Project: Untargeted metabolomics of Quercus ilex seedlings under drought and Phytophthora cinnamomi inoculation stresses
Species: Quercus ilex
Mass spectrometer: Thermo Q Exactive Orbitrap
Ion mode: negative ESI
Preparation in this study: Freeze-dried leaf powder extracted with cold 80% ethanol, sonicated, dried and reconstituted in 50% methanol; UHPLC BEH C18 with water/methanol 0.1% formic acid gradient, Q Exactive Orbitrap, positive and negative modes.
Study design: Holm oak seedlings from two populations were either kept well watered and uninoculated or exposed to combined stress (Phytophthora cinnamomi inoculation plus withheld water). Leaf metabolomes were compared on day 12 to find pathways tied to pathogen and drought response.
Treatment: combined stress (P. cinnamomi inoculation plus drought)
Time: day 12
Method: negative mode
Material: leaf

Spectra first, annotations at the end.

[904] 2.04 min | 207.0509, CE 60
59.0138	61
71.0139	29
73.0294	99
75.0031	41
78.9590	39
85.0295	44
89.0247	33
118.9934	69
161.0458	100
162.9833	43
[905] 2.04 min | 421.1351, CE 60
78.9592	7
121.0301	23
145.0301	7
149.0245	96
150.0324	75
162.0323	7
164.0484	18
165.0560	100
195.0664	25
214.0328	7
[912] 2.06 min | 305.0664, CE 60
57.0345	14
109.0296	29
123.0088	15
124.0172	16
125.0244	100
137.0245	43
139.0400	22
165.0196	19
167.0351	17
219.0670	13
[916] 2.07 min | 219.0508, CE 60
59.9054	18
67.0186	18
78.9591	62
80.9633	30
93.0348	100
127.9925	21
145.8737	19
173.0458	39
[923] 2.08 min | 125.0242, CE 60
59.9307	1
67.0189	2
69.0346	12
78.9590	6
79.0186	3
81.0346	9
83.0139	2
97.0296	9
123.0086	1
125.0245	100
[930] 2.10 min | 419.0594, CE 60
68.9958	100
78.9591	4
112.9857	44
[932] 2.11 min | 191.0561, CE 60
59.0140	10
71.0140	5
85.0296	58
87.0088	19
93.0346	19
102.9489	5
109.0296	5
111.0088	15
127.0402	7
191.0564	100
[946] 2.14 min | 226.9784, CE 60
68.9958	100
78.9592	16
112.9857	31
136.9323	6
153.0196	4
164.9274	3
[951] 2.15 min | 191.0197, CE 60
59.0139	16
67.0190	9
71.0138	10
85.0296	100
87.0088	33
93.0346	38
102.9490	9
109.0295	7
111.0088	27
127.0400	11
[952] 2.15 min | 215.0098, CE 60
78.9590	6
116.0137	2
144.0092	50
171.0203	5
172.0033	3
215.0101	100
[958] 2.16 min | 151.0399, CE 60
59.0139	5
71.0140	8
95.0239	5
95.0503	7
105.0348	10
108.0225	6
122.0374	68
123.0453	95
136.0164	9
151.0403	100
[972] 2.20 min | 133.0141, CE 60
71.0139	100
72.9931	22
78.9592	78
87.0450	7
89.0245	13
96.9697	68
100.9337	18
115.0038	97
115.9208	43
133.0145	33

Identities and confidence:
904 (207.0509): The ion is C7H11O7-.
905 (421.1351): The ion is C17H25O12-.
912 (305.0664): Ion C15H13O7-, likely [M-H]- of C15H14O7; structure open.
916 (219.0508): The ion is C8H11O7-. Class: Organooxygen compounds.
923 (125.0242): Formula C6H6O3, ion [M-H]-. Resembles Pyrogallol (Oc1cccc(O)c1O) but not peak for peak; possibly an isomer. Could also be 1,2,4-benzenetriol (Oc1ccc(O)c(O)c1). May be an in-source fragment of 912.
930 (419.0594): The ion is C17H14F3O9-. This ion alone may not settle the call.
932 (191.0561): Neutral formula C7H12O6 ([M-H]-); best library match Quinic acid, SMILES O=C(O)C1(O)CC(O)C(O)C(O)C1.
946 (226.9784): Peaks explained: 112.9857 C2F3O2-, 68.9958 CF3-. The ion is C4HF6O4-.
951 (191.0197): [M-H]- of C6H8O7: Citric acid, O=C(O)CC(O)(CC(=O)O)C(=O)O.
Possible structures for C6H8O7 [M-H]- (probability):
  0.92 Citric acid, O=C(O)CC(O)(CC(=O)O)C(=O)O
  0.08 other
952 (215.0098): Ion C10H3N2O4-, likely [M-H]- of C10H4N2O4; structure open.
Possible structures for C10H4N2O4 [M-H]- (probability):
  0.49 pyrrolo[3,4-f]isoindole-1,3,5,7-tetrone, O=c1[nH]c(=O)c2cc3c(=O)[nH]c(=O)c3cc12
  0.11 pyrrolo[3,4-e]isoindole-1,3,6,8-tetrone, O=c1[nH]c(=O)c2c1ccc1c(=O)[nH]c(=O)c12
  0.04 3,5-diiminofuro[3,4-f][2]benzofuran-1,7-dione, N=c1oc(=O)c2cc3c(=O)oc(=N)c3cc12
  0.36 other
958 (151.0399): The ion is C8H7O3-.
972 (133.0141): The ion is C4H5O5-.
